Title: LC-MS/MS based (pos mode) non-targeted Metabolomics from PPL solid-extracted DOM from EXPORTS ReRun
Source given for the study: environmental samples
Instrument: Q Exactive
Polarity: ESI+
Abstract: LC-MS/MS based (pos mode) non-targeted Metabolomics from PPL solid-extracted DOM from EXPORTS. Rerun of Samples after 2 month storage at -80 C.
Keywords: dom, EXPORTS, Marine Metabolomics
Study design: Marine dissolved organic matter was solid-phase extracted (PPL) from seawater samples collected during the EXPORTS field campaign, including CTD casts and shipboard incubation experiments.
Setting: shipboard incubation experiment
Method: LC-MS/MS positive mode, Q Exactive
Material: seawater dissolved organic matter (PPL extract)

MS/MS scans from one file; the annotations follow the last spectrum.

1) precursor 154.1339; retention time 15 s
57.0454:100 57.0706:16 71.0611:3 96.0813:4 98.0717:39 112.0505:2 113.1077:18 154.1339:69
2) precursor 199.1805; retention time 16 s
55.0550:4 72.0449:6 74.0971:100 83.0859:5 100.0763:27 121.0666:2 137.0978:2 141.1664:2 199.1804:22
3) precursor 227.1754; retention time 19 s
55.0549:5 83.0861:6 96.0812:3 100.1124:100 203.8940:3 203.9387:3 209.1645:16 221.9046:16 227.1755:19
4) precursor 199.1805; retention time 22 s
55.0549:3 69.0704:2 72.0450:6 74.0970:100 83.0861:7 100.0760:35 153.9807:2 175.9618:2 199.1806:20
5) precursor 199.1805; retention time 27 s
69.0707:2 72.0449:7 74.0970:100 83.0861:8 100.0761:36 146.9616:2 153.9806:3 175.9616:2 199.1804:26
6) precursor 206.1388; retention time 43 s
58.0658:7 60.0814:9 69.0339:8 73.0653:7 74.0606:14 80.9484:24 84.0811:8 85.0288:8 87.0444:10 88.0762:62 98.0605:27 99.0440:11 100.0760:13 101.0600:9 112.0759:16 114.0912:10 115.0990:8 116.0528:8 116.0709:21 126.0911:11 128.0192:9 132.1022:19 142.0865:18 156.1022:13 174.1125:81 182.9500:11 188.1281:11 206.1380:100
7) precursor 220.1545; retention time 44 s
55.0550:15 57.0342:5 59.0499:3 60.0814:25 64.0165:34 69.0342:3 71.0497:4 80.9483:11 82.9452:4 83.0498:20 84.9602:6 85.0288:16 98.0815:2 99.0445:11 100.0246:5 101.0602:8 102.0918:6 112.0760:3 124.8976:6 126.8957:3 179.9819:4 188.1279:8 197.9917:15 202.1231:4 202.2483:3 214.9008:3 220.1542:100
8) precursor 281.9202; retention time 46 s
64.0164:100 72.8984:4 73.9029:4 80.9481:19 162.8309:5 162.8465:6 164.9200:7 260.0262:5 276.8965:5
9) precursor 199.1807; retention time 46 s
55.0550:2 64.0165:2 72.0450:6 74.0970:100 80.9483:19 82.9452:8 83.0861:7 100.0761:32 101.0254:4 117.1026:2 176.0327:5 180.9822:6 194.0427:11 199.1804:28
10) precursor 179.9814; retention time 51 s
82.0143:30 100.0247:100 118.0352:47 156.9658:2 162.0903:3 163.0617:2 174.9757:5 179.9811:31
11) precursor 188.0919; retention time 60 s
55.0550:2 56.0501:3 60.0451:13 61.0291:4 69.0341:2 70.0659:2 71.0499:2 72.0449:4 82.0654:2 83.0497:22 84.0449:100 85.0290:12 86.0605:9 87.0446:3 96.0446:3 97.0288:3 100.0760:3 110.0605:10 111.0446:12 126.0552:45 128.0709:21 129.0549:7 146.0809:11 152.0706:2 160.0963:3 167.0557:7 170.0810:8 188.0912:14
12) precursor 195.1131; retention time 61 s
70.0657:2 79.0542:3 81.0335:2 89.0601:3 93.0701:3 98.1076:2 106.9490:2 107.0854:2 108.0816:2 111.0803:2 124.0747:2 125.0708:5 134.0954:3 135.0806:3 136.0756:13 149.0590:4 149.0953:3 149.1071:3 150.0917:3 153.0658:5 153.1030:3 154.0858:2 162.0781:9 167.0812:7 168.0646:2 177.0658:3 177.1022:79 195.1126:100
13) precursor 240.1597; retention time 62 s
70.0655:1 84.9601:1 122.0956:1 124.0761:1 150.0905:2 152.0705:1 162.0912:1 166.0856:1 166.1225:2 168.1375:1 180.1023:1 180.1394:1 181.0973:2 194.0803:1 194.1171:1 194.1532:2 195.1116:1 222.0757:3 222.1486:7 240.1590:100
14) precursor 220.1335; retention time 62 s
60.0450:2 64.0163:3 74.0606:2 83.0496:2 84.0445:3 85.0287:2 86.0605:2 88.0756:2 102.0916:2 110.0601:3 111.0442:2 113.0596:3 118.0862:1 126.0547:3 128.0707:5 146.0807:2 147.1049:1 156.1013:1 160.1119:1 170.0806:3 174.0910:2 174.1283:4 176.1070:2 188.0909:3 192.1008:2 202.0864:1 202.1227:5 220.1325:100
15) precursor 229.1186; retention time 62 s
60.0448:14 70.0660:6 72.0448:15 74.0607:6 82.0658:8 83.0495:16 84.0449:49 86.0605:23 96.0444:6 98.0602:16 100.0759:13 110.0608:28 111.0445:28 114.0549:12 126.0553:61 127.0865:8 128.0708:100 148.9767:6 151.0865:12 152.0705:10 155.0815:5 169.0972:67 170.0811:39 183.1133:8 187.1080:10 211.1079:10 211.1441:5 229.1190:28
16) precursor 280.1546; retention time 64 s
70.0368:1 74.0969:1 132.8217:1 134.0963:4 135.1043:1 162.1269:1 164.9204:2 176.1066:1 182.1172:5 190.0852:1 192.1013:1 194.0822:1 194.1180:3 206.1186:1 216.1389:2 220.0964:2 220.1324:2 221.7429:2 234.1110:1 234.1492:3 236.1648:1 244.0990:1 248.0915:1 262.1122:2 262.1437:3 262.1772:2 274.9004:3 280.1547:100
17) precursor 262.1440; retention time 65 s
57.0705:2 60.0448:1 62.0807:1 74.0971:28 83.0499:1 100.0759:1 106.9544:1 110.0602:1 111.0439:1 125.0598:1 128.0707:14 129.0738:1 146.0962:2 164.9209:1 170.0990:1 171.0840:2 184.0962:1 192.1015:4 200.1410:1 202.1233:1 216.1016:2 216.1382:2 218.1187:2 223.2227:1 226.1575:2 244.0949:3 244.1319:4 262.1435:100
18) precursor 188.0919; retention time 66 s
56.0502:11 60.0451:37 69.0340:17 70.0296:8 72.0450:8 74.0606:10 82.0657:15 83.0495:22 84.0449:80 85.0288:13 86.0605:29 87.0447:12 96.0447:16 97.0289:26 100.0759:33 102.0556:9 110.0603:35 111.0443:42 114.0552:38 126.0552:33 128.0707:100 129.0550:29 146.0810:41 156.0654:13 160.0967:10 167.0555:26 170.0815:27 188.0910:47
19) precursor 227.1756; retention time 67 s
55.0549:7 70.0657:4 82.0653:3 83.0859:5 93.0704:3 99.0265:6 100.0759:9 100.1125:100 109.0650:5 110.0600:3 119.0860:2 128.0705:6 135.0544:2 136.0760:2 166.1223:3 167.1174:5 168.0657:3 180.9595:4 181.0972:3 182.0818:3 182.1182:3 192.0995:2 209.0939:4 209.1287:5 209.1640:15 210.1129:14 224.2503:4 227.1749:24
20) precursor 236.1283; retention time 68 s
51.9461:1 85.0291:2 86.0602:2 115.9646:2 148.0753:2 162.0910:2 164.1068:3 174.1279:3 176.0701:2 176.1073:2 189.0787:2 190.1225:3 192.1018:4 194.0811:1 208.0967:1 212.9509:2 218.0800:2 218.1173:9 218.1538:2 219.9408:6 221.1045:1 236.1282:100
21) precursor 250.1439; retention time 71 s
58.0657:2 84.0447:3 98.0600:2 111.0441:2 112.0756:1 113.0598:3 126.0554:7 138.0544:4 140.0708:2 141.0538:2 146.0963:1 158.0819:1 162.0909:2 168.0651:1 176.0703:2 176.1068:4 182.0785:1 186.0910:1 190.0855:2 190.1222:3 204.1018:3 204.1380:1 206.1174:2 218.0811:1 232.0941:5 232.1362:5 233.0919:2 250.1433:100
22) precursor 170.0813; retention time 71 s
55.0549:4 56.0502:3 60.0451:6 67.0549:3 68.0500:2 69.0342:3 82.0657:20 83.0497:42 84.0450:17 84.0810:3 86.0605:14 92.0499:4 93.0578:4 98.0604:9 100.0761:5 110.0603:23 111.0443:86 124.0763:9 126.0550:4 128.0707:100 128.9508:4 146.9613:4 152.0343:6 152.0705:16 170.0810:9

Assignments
1 (154.1339): C8H16N3+; most likely C8H15N3 as [M+H]+. No structure assigned.
Assigned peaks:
154.1339 = C8H16N3+ precursor
113.1077 = C6H13N2+ loss of C2H3N
98.0717 = C4H8N3+ loss of C4H8
96.0813 = C6H10N+ loss of C2H6N2
57.0706 = C4H9+ loss of C4H7N3
57.0454 = C2H5N2+ loss of C6H11N
2 (199.1805): C11H23N2O+; most likely C11H22N2O as [M+H]+. No structure assigned.
Chance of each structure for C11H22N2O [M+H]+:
3-cyclohexyl-1,1-diethylurea, CCN(CC)C(=O)NC1CCCCC1: 0.20
none of these: 0.80
Assigned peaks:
199.1804 = C11H23N2O+ precursor
100.0763 = C5H10NO+ loss of C6H13N
83.0859 = C6H11+ loss of C5H12N2O
74.0971 = C4H12N+ loss of C7H11NO
72.0449 = C3H6NO+ loss of C8H17N
3 (227.1754): Ion formula C12H23N2O2+; adduct and structure open.
Chance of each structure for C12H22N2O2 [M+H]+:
1,8-diazacyclotetradecane-2,7-dione, O=C1CCCCC(=O)NCCCCCCN1: 0.40
none of these: 0.60
Assigned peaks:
227.1755 = C12H23N2O2+ precursor
209.1645 = C12H21N2O+ loss of H2O
100.1124 = C6H14N+ loss of C6H9NO2
83.0861 = C6H11+ loss of C6H12N2O2
55.0549 = C4H7+ loss of C8H16N2O2
4 (199.1805): C11H23N2O+; most likely C11H22N2O as [M+H]+. No structure assigned. Class: Organic carbonic acids and derivatives.
Chance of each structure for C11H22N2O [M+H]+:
3-cyclohexyl-1,1-diethylurea, CCN(CC)C(=O)NC1CCCCC1: 0.20
none of these: 0.80
Assigned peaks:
199.1806 = C11H23N2O+ precursor
100.0760 = C5H10NO+ loss of C6H13N
83.0861 = C6H11+ loss of C5H12N2O
74.0970 = C4H12N+ loss of C7H11NO
72.0450 = C3H6NO+ loss of C8H17N
5 (199.1805): C11H23N2O+; most likely C11H22N2O as [M+H]+. No structure assigned.
Chance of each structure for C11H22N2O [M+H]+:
3-cyclohexyl-1,1-diethylurea, CCN(CC)C(=O)NC1CCCCC1: 0.20
none of these: 0.80
Assigned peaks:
199.1804 = C11H23N2O+ precursor
100.0761 = C5H10NO+ loss of C6H13N
83.0861 = C6H11+ loss of C5H12N2O
74.0970 = C4H12N+ loss of C7H11NO
72.0449 = C3H6NO+ loss of C8H17N
6 (206.1388): Ion formula C9H20NO4+; adduct and structure open.
Assigned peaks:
206.1380 = C9H20NO4+ precursor
188.1281 = C9H18NO3+ loss of H2O
174.1125 = C8H16NO3+ loss of CH4O
156.1022 = C8H14NO2+ loss of CH6O2
142.0865 = C7H12NO2+ loss of C2H8O2
132.1022 = C6H14NO2+ loss of C3H6O2
126.0911 = C7H12NO+ loss of C2H8O3
116.0709 = C5H10NO2+ loss of C4H10O2
114.0912 = C6H12NO+ loss of C3H8O3
112.0759 = C6H10NO+ loss of C3H10O3
101.0600 = C5H9O2+ loss of C4H11NO2
100.0760 = C5H10NO+ loss of C4H10O3
99.0440 = C5H7O2+ loss of C4H13NO2
98.0605 = C5H8NO+ loss of C4H12O3
88.0762 = C4H10NO+ loss of C5H10O3
87.0444 = C4H7O2+ loss of C5H13NO2
85.0288 = C4H5O2+ loss of C5H15NO2
84.0811 = C5H10N+ loss of C4H10O4
74.0606 = C3H8NO+ loss of C6H12O3
73.0653 = C4H9O+ loss of C5H11NO3
69.0339 = C4H5O+ loss of C5H15NO3
60.0814 = C3H10N+ loss of C6H10O4
58.0658 = C3H8N+ loss of C6H12O4
7 (220.1545): Ion formula C10H22NO4+; adduct and structure open.
Chance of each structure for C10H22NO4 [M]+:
COC1OC(C)C(O)C([N+](C)(C)C)C1O: 0.28
COC1OC(C)C(O)C(O)C1[N+](C)(C)C (in silico): 0.04
none of these: 0.68
Assigned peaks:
220.1542 = C10H22NO4+ precursor
188.1279 = C9H18NO3+ loss of CH4O
112.0760 = C6H10NO+ loss of C4H12O3
102.0918 = C5H12NO+ loss of C5H10O3
101.0602 = C5H9O2+ loss of C5H13NO2
99.0445 = C5H7O2+ loss of C5H15NO2
85.0288 = C4H5O2+ loss of C6H17NO2
83.0498 = C5H7O+ loss of C5H15NO3
71.0497 = C4H7O+ loss of C6H15NO3
69.0342 = C4H5O+ loss of C6H17NO3
60.0814 = C3H10N+ loss of C7H12O4
59.0499 = C3H7O+ loss of C7H15NO3
57.0342 = C3H5O+ loss of C7H17NO3
55.0550 = C4H7+ loss of C6H15NO4
8 (281.9202): No annotation.
9 (199.1807): C11H23N2O+; most likely C11H22N2O as [M+H]+. No structure assigned. Class: Organic carbonic acids and derivatives.
Chance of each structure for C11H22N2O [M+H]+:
3-cyclohexyl-1,1-diethylurea, CCN(CC)C(=O)NC1CCCCC1: 0.20
none of these: 0.80
Assigned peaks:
199.1804 = C11H23N2O+ precursor
100.0761 = C5H10NO+ loss of C6H13N
83.0861 = C6H11+ loss of C5H12N2O
74.0970 = C4H12N+ loss of C7H11NO
72.0450 = C3H6NO+ loss of C8H17N
10 (179.9814): No annotation.
11 (188.0919): Ion formula C8H14NO4+; adduct and structure open.
Assigned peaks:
188.0912 = C8H14NO4+ precursor
170.0810 = C8H12NO3+ loss of H2O
146.0809 = C6H12NO3+ loss of C2H2O
129.0549 = C6H9O3+ loss of C2H5NO
128.0709 = C6H10NO2+ loss of C2H4O2
126.0552 = C6H8NO2+ loss of C2H6O2
111.0446 = C6H7O2+ loss of C2H7NO2
110.0605 = C6H8NO+ loss of C2H6O3
86.0605 = C4H8NO+ loss of C4H6O3
85.0290 = C4H5O2+ loss of C4H9NO2
84.0449 = C4H6NO+ loss of C4H8O3
83.0497 = C5H7O+ loss of C3H7NO3
72.0449 = C3H6NO+ loss of C5H8O3
60.0451 = C2H6NO+ loss of C6H8O3
12 (195.1131): Ion formula C10H15N2O2+; adduct and structure open.
Assigned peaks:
195.1126 = C10H15N2O2+ precursor
177.1022 = C10H13N2O+ loss of H2O
167.0812 = C8H11N2O2+ loss of C2H4
153.1030 = C8H13N2O+ loss of C2H2O
153.0658 = C7H9N2O2+ loss of C3H6
136.0756 = C8H10NO+ loss of C2H5NO
135.0806 = C9H11O+ loss of CH4N2O
125.0708 = C6H9N2O+ loss of C4H6O
93.0701 = C7H9+ loss of C3H6N2O2
13 (240.1597): Ion formula C13H22NO3+; adduct and structure open.
Assigned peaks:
240.1590 = C13H22NO3+ precursor
222.1486 = C13H20NO2+ loss of H2O
194.1171 = C11H16NO2+ loss of C2H6O
180.1394 = C11H18NO+ loss of C2H4O2
180.1023 = C10H14NO2+ loss of C3H8O
166.1225 = C10H16NO+ loss of C3H6O2
162.0912 = C10H12NO+ loss of C3H10O2
152.0705 = C8H10NO2+ loss of C5H12O
124.0761 = C7H10NO+ loss of C6H12O2
70.0655 = C4H8N+ loss of C9H14O3
14 (220.1335): Ion formula C13H18NO2+; adduct and structure open.
Assigned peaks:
220.1325 = C13H18NO2+ precursor
202.1227 = C13H16NO+ loss of H2O
176.1070 = C11H14NO+ loss of C2H4O
174.1283 = C12H16N+ loss of CH2O2
174.0910 = C11H12NO+ loss of C2H6O
160.1119 = C11H14N+ loss of C2H4O2
156.1013 = C8H14NO2+ loss of C5H4
147.1049 = C10H13N+•
128.0707 = C6H10NO2+ loss of C7H8
126.0547 = C6H8NO2+ loss of C7H10
118.0862 = C5H12NO2+ loss of C8H6
113.0596 = C6H9O2+ loss of C7H9N
111.0442 = C6H7O2+ loss of C7H11N
110.0601 = C6H8NO+ loss of C7H10O
102.0916 = C5H12NO+ loss of C8H6O
88.0756 = C4H10NO+ loss of C9H8O
86.0605 = C4H8NO+ loss of C9H10O
85.0287 = C4H5O2+ loss of C9H13N
84.0445 = C4H6NO+ loss of C9H12O
83.0496 = C5H7O+ loss of C8H11NO
74.0606 = C3H8NO+ loss of C10H10O
60.0450 = C2H6NO+ loss of C11H12O
15 (229.1186): Ion formula C10H17N2O4+; adduct and structure open.
Assigned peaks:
229.1190 = C10H17N2O4+ precursor
211.1079 = C10H15N2O3+ loss of H2O
187.1080 = C8H15N2O3+ loss of C2H2O
183.1133 = C9H15N2O2+ loss of CH2O2
170.0811 = C8H12NO3+ loss of C2H5NO
169.0972 = C8H13N2O2+ loss of C2H4O2
155.0815 = C7H11N2O2+ loss of C3H6O2
152.0705 = C8H10NO2+ loss of C2H7NO2
151.0865 = C8H11N2O+ loss of C2H6O3
128.0708 = C6H10NO2+ loss of C4H7NO2
127.0865 = C6H11N2O+ loss of C4H6O3
126.0553 = C6H8NO2+ loss of C4H9NO2
114.0549 = C5H8NO2+ loss of C5H9NO2
111.0445 = C6H7O2+ loss of C4H10N2O2
110.0608 = C6H8NO+ loss of C4H9NO3
100.0759 = C5H10NO+ loss of C5H7NO3
98.0602 = C5H8NO+ loss of C5H9NO3
96.0444 = C5H6NO+ loss of C5H11NO3
86.0605 = C4H8NO+ loss of C6H9NO3
84.0449 = C4H6NO+ loss of C6H11NO3
83.0495 = C5H7O+ loss of C5H10N2O3
82.0658 = C5H8N+ loss of C5H9NO4
74.0607 = C3H8NO+ loss of C7H9NO3
72.0448 = C3H6NO+ loss of C7H11NO3
70.0660 = C4H8N+ loss of C6H9NO4
60.0448 = C2H6NO+ loss of C8H11NO3
16 (280.1546): Ion formula C15H22NO4+; adduct and structure open.
Assigned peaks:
280.1547 = C15H22NO4+ precursor
262.1437 = C15H20NO3+ loss of H2O
236.1648 = C14H22NO2+ loss of CO2
234.1492 = C14H20NO2+ loss of CH2O2
220.0964 = C12H14NO3+ loss of C3H8O
216.1389 = C14H18NO+ loss of CH2O2 + H2O
206.1186 = C12H16NO2+ loss of C3H6O2
194.1180 = C11H16NO2+ loss of C4H6O2
194.0822 = C10H12NO3+ loss of C5H10O
182.1172 = C10H16NO2+ loss of C5H6O2
176.1066 = C11H14NO+ loss of C4H8O3
135.1043 = C9H13N+•
134.0963 = C9H12N+ loss of C6H10O4
74.0969 = C4H12N+
17 (262.1440): Ion formula C15H20NO3+; adduct and structure open.
Assigned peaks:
262.1435 = C15H20NO3+ precursor
218.1187 = C13H16NO2+ loss of C2H4O
216.1382 = C14H18NO+ loss of CH2O2
216.1016 = C13H14NO2+ loss of C2H6O
202.1233 = C13H16NO+ loss of C2H4O2
192.1015 = C11H14NO2+ loss of C4H6O
146.0962 = C10H12N+ loss of C5H8O3
128.0707 = C6H10NO2+ loss of C9H10O
111.0439 = C6H7O2+ loss of C9H13NO
110.0602 = C6H8NO+ loss of C9H12O2
100.0759 = C5H10NO+ loss of C10H10O2
74.0971 = C4H12N+ loss of C11H8O3
57.0705 = C4H9+
18 (188.0919): Ion formula C8H14NO4+; adduct and structure open.
Assigned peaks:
188.0910 = C8H14NO4+ precursor
170.0815 = C8H12NO3+ loss of H2O
160.0967 = C7H14NO3+ loss of CO
156.0654 = C7H10NO3+ loss of CH4O
146.0810 = C6H12NO3+ loss of C2H2O
129.0550 = C6H9O3+ loss of C2H5NO
128.0707 = C6H10NO2+ loss of C2H4O2
126.0552 = C6H8NO2+ loss of C2H6O2
114.0552 = C5H8NO2+ loss of C3H6O2
111.0443 = C6H7O2+ loss of C2H7NO2
110.0603 = C6H8NO+ loss of C2H6O3
102.0556 = C4H8NO2+ loss of C4H6O2
100.0759 = C5H10NO+ loss of C3H4O3
97.0289 = C5H5O2+ loss of C3H9NO2
96.0447 = C5H6NO+ loss of C3H8O3
87.0447 = C4H7O2+ loss of C4H7NO2
86.0605 = C4H8NO+ loss of C4H6O3
85.0288 = C4H5O2+ loss of C4H9NO2
84.0449 = C4H6NO+ loss of C4H8O3
83.0495 = C5H7O+ loss of C3H7NO3
82.0657 = C5H8N+ loss of C3H6O4
74.0606 = C3H8NO+ loss of C5H6O3
72.0450 = C3H6NO+ loss of C5H8O3
70.0296 = C3H4NO+ loss of C5H10O3
69.0340 = C4H5O+ loss of C4H9NO3
60.0451 = C2H6NO+ loss of C6H8O3
56.0502 = C3H6N+ loss of C5H8O4
19 (227.1756): Ion formula C12H23N2O2+; adduct and structure open.
Assigned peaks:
227.1749 = C12H23N2O2+ precursor
167.1174 = C9H15N2O+ loss of C3H8O
128.0705 = C6H10NO2+ loss of C6H13N
109.0650 = C7H9O+ loss of C5H14N2O
100.1125 = C6H14N+ loss of C6H9NO2
100.0759 = C5H10NO+ loss of C7H13NO
83.0859 = C6H11+ loss of C6H12N2O2
55.0549 = C4H7+ loss of C8H16N2O2
20 (236.1283): Ion formula C13H18NO3+; adduct and structure open.
Assigned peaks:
236.1282 = C13H18NO3+ precursor
221.1045 = C12H15NO3+•
218.1173 = C13H16NO2+ loss of H2O
208.0967 = C11H14NO3+ loss of C2H4
194.0811 = C10H12NO3+ loss of C3H6
192.1018 = C11H14NO2+ loss of C2H4O
190.1225 = C12H16NO+ loss of CH2O2
189.0787 = C11H11NO2+•
176.1073 = C11H14NO+ loss of C2H4O2
176.0701 = C10H10NO2+ loss of C3H8O
174.1279 = C12H16N+ loss of CH2O3
164.1068 = C10H14NO+ loss of C3H4O2
162.0910 = C10H12NO+ loss of C3H6O2
148.0753 = C9H10NO+ loss of C4H8O2
86.0602 = C4H8NO+ loss of C9H10O2
85.0291 = C4H5O2+ loss of C9H13NO
21 (250.1439): Ion formula C14H20NO3+; adduct and structure open.
Assigned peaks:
250.1433 = C14H20NO3+ precursor
206.1174 = C12H16NO2+ loss of C2H4O
204.1380 = C13H18NO+ loss of CH2O2
204.1018 = C12H14NO2+ loss of C2H6O
190.1222 = C12H16NO+ loss of C2H4O2
186.0910 = C12H12NO+ loss of C2H8O2
176.1068 = C11H14NO+ loss of C3H6O2
176.0703 = C10H10NO2+ loss of C4H10O
168.0651 = C8H10NO3+ loss of C6H10
162.0909 = C10H12NO+ loss of C4H8O2
158.0819 = C7H12NO3+ loss of C7H8
146.0963 = C10H12N+ loss of C4H8O3
140.0708 = C7H10NO2+ loss of C7H10O
138.0544 = C7H8NO2+ loss of C7H12O
126.0554 = C6H8NO2+ loss of C8H12O
113.0598 = C6H9O2+ loss of C8H11NO
112.0756 = C6H10NO+ loss of C8H10O2
111.0441 = C6H7O2+ loss of C8H13NO
98.0600 = C5H8NO+ loss of C9H12O2
84.0447 = C4H6NO+ loss of C10H14O2
58.0657 = C3H8N+ loss of C11H12O3
22 (170.0813): Ion formula C8H12NO3+; adduct and structure open. Possibly formed in the source.
Assigned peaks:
170.0810 = C8H12NO3+ precursor
152.0705 = C8H10NO2+ loss of H2O
128.0707 = C6H10NO2+ loss of C2H2O
124.0763 = C7H10NO+ loss of CH2O2
111.0443 = C6H7O2+ loss of C2H5NO
110.0603 = C6H8NO+ loss of C2H4O2
100.0761 = C5H10NO+ loss of C3H2O2
98.0604 = C5H8NO+ loss of C3H4O2
86.0605 = C4H8NO+ loss of C4H4O2
84.0450 = C4H6NO+ loss of C4H6O2
83.0497 = C5H7O+ loss of C3H5NO2
82.0657 = C5H8N+ loss of C3H4O3
60.0451 = C2H6NO+ loss of C6H6O2
55.0549 = C4H7+ loss of C4H5NO3
